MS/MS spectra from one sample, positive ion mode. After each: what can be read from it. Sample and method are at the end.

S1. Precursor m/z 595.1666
(450.111 7%), (449.107 22%) [C21H21O11+], (433.101 3%), (432.100 23%), (431.097 80%) [C21H19O10+], (414.090 28%), (413.087 100%) [C21H17O9+], (396.079 19%), (395.076 73%), (385.092 6%) [C20H17O8+], (377.066 5%), (369.059 10%), (368.084 9%), (367.081 36%) [C20H15O7+], (353.065 15%) [C19H13O7+], (351.050 5%), (349.070 5%), (341.064 4%), (340.090 4%), (339.086 16%) [C19H15O6+], (339.049 7%), (330.068 4%), (329.065 23%) [C17H13O7+], (327.050 8%) [C17H11O7+], (326.075 4%), (325.070 18%) [C18H13O6+], (324.058 4%), (323.055 12%) [C18H11O6+], (313.070 8%) [C17H13O6+], (311.055 13%) [C17H11O6+], (300.058 19%), (299.055 92%) [C16H11O6+], (288.059 5%), (287.055 25%) [C15H11O6+], (129.055 7%) [C6H9O3+], (85.029 27%) [C4H5O2+]
Interpretation: Ion formula C27H31O15+; adduct and structure open. Confidence 1.00. It comes off at 168 s.

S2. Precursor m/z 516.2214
(516.220 100%) [precursor], (355.122 2%), (307.138 4%), (306.136 21%), (286.061 2%), (277.334 2%), (277.128 2%), (276.126 8%), (247.094 15%) [C12H16NaO4+], (233.077 6%), (232.071 54%) [C11H13NaO4+•], (217.050 2%), (178.033 2%), (137.061 2%), (89.061 4%)
Interpretation: Ion formula C25H35NNaO9+; adduct and structure open. This ion alone may not settle the call. Confidence 0.97. It comes off at 170 s.

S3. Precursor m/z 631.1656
(471.126 3%), (470.115 32%), (469.113 100%), (453.088 9%), (316.095 11%) [C17H16O6+•], (315.086 49%), (315.053 8%) [C7H16NaO12+], (155.036 8%), (127.040 4%) [C6H7O3+], (97.030 3%), (85.030 8%)
Interpretation: Ion C28H32NaO15+, likely [M+Na]+ of C28H32O15; structure open. This ion alone may not settle the call. Confidence 0.91. It comes off at 193 s.

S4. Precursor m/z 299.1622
(299.162 37%) [precursor], (243.102 4%), (202.108 7%), (200.080 8%), (199.073 100%) [C6H16O5P+], (145.052 4%), (143.095 4%), (143.012 15%), (125.002 6%), (123.117 10%), (102.101 3%), (101.097 55%) [C6H13O+], (98.985 22%) [H4O4P+], (83.086 32%) [C6H11+], (81.071 8%)
Interpretation: Level 3: C12H27O6P | [M+H]+ | Bis(2-butoxyethyl) hydrogen phosphate or isomer | CCCCOCCOP(=O)(O)OCCOCCCC. It comes off at 196 s.

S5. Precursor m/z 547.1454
(512.139 27%), (511.122 59%), (494.119 15%), (493.114 60%) [C26H21O10+ loss of 3 H2O], (482.125 30%), (481.113 100%) [C25H21O10+ loss of CH6O3], (475.111 31%), (463.110 38%), (447.113 21%) [C18H23O13+], (421.100 11%) [C16H21O13+], (410.099 15%) [C22H18O8+•], (409.092 74%) [C22H17O8+], (407.081 12%), (403.217 10%), (392.091 33%) [C22H16O7+•], (391.081 95%), (380.089 12%) [C21H16O7+•], (379.081 79%) [C21H15O7+], (373.076 15%) [C15H17O11+], (363.092 14%) [C14H19O11+], (361.077 39%) [C14H17O11+], (351.090 13%), (350.079 11%) [C20H14O6+•], (349.070 76%) [C20H13O6+], (337.076 44%) [C12H17O11+], (333.081 13%), (326.081 10%) [C18H14O6+•], (325.071 43%) [C18H13O6+], (321.082 37%) [C12H17O10+], (307.061 44%) [C18H11O5+], (295.060 62%) [C17H11O5+], (283.063 13%), (271.062 12%) [C15H11O5+], (133.087 25%), (89.061 41%), (87.045 14%) [C4H7O2+]
Interpretation: Ion formula C26H27O13+; adduct and structure open. Likely class: Flavonoids. Confidence 1.00. It comes off at 182 s.

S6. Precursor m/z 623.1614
(439.905 5%), (414.096 9%), (413.087 46%) [C21H17O9+], (395.083 19%) [C14H19O13+], (367.084 7%) [C20H15O7+], (332.823 5%), (329.071 5%) [C10H17O12+], (317.067 5%) [C16H13O7+], (300.066 5%), (299.056 34%) [C16H11O6+], (288.062 17%) [C15H12O6+•], (287.056 100%) [C15H11O6+], (181.916 5%), (143.937 4%), (127.040 5%) [C6H7O3+], (85.030 23%)
Interpretation: Ion C28H31O16+, likely [M+H]+ of C28H30O16; structure open. Confidence 0.96. It comes off at 180 s.

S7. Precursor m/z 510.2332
(313.148 4%), (302.102 6%) [C16H16NO5+], (208.106 6%), (207.102 44%) [C12H15O3+], (190.094 18%), (189.091 100%) [C12H13O2+], (189.066 3%), (177.093 5%), (175.075 7%) [C11H11O2+], (174.070 4%), (157.065 15%) [C11H9O+], (137.060 22%) [C8H9O2+], (129.072 5%), (85.029 9%) [C4H5O2+]
Interpretation: Ion C25H36NO10+, likely [M+NH4]+ of C25H32O10; structure open. Confidence 0.99. It comes off at 161 s.
Chance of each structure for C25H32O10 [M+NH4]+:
- COc1cc(C2c3cc(O)ccc3CC(CO)C2COC2OC(CO)C(O)C(O)C2O)ccc1O 6%
- Schizandriside, COc1cc(C2c3cc(O)c(OC)cc3CC(CO)C2COC2OCC(O)C(O)C2O)ccc1O 4%
- none of these 90%

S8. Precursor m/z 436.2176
(231.054 4%), (213.040 4%), (177.114 4%), (167.035 5%), (159.029 22%) [C6H7O5+], (155.072 3%), (153.130 12%), (149.023 35%) [C8H5O3+], (145.049 23%) [C6H9O4+], (136.121 10%), (135.117 100%) [C10H15+], (133.087 11%) [C6H13O3+], (127.041 55%), (123.118 4%), (119.087 5%) [C9H11+], (109.102 4%) [C8H13+], (109.066 4%) [C7H9O+], (109.030 17%), (108.090 7%), (107.086 90%) [C8H11+], (105.019 36%) [C3H5O4+], (99.045 4%), (97.030 34%), (95.087 5%), (93.070 62%) [C7H9+], (91.055 3%), (89.060 19%) [C4H9O2+], (87.045 12%), (87.009 13%), (85.029 42%) [C4H5O2+], (81.071 11%), (81.035 12%), (79.055 5%) [C6H7+]
Interpretation: Ion C19H34NO10+, likely [M+NH4]+ of C19H30O10; structure open. Confidence 0.97. It comes off at 163 s.
Chance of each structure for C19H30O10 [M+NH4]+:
- CC(C)C1=CC(OC2OC(COC(=O)CC(=O)O)C(O)C(O)C2O)C(C)(O)CC1 11%
- CC(C)C1=C(OC2OC(COC(=O)CC(=O)O)C(O)C(O)C2O)CC(C)(O)CC1 4%
- none of these 85%

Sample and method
Organism or sample type: Zea mays
MS platform: Q-Exactive
Study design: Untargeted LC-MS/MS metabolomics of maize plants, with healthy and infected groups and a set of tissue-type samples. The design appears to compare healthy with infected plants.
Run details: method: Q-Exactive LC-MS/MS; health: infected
Title: 3D-Maize I
Keywords: Maize, Metabolomics, LC-MS/MS
